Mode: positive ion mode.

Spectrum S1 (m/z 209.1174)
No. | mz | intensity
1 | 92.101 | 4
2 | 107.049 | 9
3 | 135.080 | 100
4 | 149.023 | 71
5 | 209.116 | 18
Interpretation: Ion formula C12H17O3+; adduct and structure open. Possibly formed in the source. RT 1.3 min. CE 30.

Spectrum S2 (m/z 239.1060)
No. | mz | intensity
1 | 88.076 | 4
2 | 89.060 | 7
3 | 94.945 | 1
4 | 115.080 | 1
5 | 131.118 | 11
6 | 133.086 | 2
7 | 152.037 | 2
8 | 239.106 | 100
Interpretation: [M+H]+ of C8H18N2O4S: 4-(2-Hydroxyethyl)-1-piperazineethanesulfonic acid, O=S(=O)(O)CCN1CCN(CCO)CC1. Likely class: Diazinanes. RT 1.3 min. CE 30.
Ranked candidates for C8H18N2O4S [M+H]+: 4-(2-Hydroxyethyl)-1-piperazineethanesulfonic acid, O=S(=O)(O)CCN1CCN(CCO)CC1 0.95 | other 0.05

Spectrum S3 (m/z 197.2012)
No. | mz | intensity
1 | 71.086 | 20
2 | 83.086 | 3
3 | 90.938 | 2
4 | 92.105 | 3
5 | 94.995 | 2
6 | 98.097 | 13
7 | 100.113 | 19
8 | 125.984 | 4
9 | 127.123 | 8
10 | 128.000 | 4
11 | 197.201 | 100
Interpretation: Ion formula C12H25N2+; adduct and structure open. RT 1.5 min. CE 30.

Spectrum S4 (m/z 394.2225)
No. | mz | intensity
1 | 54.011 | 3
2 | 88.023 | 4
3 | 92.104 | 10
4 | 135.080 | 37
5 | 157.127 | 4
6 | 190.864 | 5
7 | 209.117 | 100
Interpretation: [M+NH4]+ of C21H28O6: Bisphenol A bis(2,3-dihydroxypropyl) ether, CC(C)(c1ccc(OCC(O)CO)cc1)c1ccc(OCC(O)CO)cc1. Likely class: Benzene and substituted derivatives. RT 1.4 min. CE 30.
Ranked candidates for C21H28O6 [M+NH4]+: Bisphenol A bis(2,3-dihydroxypropyl) ether, CC(C)(c1ccc(OCC(O)CO)cc1)c1ccc(OCC(O)CO)cc1 0.93 | other 0.07

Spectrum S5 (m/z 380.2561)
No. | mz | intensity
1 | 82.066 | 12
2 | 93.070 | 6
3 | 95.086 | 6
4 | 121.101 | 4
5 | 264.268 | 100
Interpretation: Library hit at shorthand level: SPBP 18:1;O2 | C18H38NO5P | [M+H]+. Belongs to sphingoid base phosphate. RT 1.4 min. CE 30.

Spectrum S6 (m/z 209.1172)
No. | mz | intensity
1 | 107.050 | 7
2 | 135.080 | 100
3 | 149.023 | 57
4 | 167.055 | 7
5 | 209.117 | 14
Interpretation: Fragment formulas: 135.080 C9H11O+, 107.050 C7H7O+. Ion formula C12H17O3+; adduct and structure open. Possibly formed in the source. RT 1.5 min. CE 30.

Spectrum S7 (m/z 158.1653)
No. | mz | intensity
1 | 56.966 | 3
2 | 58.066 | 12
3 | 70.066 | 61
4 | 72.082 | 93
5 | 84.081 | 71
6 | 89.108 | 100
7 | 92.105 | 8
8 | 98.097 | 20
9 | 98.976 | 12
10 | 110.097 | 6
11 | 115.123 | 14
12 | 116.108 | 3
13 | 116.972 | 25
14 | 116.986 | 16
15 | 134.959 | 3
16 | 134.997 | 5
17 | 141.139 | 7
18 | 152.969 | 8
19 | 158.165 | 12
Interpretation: Fragments: 115.123 C6H15N2+, 98.097 C6H12N+, 89.108 C4H13N2+, 84.081 C5H10N+, 72.082 C4H10N+, 70.066 C4H8N+. C8H20N3+; most likely C8H19N3 as [M+H]+. No structure assigned. Likely class: Organonitrogen compounds. RT 1.4 min. CE 30.
Ranked candidates for C8H19N3 [M+H]+: NCC=CCNCCCCN (in silico) 0.15 | CNCCCNCC=CCN (in silico) 0.03 | other 0.82

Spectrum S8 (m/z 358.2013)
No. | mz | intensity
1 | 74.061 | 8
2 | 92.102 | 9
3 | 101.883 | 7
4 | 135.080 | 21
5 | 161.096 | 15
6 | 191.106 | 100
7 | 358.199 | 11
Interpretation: Ion formula C21H28NO4+; adduct and structure open. Likely class: Benzene and substituted derivatives. RT 1.2 min. CE 30.

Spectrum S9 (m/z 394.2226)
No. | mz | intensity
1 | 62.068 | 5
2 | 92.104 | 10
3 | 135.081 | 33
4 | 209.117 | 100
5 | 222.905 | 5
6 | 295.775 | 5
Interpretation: Main product ions: 209.117 C12H17O3+, 135.081 C9H11O+. [M+NH4]+ of C21H28O6: Bisphenol A bis(2,3-dihydroxypropyl) ether, CC(C)(c1ccc(OCC(O)CO)cc1)c1ccc(OCC(O)CO)cc1. Likely class: Benzene and substituted derivatives. RT 1.3 min. CE 30.
Ranked candidates for C21H28O6 [M+NH4]+: Bisphenol A bis(2,3-dihydroxypropyl) ether, CC(C)(c1ccc(OCC(O)CO)cc1)c1ccc(OCC(O)CO)cc1 0.93 | other 0.07

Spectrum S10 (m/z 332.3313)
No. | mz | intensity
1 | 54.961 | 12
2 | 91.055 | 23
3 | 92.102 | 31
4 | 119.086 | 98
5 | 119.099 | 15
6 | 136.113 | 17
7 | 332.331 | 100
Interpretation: Ion formula C23H42N+; adduct and structure open. RT 1.3 min. CE 30.

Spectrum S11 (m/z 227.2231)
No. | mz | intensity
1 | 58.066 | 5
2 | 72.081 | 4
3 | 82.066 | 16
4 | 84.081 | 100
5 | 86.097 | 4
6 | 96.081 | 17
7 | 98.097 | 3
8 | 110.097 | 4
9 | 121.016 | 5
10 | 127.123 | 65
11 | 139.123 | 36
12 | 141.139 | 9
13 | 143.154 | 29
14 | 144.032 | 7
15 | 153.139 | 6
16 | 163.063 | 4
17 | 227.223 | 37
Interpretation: C12H27N4+; most likely C12H26N4 as [M+H]+. No structure assigned. RT 1.3 min. CE 30.
Ranked candidates for C12H26N4 [M+H]+: 1,5,9,13-tetrazacyclohexadec-13-ene, C1=NCCCNCCCNCCCNCC1 0.28 | 2-[4-(1,3-diazinan-2-yl)butyl]-1,3-diazinane, C1CNC(CCCCC2NCCCN2)NC1 0.06 | 1,4,8,11-tetrazabicyclo[6.6.2]hexadecane, C1CNCCN2CCCNCCN(C1)CC2 0.05 | 1-[4-(1,3-diazinan-2-yl)butyl]-1,3-diazinane, C1CNC(CCCCN2CCCNC2)NC1 0.03 | other 0.58

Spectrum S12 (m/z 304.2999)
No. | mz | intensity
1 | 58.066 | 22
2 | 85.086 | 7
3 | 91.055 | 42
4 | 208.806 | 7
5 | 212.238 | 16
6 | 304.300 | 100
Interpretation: Main product ions: 212.238 C14H30N+, 91.055 C7H7+, 58.066 C3H8N+. Benzododecinium, CCCCCCCCCCCC[N+](C)(C)Cc1ccccc1 or a close isomer (C21H38N, [M]+). Likely class: Benzene and substituted derivatives. RT 1.2 min. CE 30.
Ranked candidates for C21H38N [M]+: Benzododecinium, CCCCCCCCCCCC[N+](C)(C)Cc1ccccc1 0.96 | other 0.04

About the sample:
Organism: Homo sapiens
Mass spectrometer: Thermo Q Exactive Orbitrap
Study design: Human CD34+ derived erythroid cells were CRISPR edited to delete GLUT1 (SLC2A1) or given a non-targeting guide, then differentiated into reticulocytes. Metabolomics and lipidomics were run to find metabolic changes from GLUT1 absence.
Run details: material: cultured CD34+-derived reticulocytes; extract: MeOH:MeCN:H2O (5:3:2); method: lipidomics, positive mode
Title: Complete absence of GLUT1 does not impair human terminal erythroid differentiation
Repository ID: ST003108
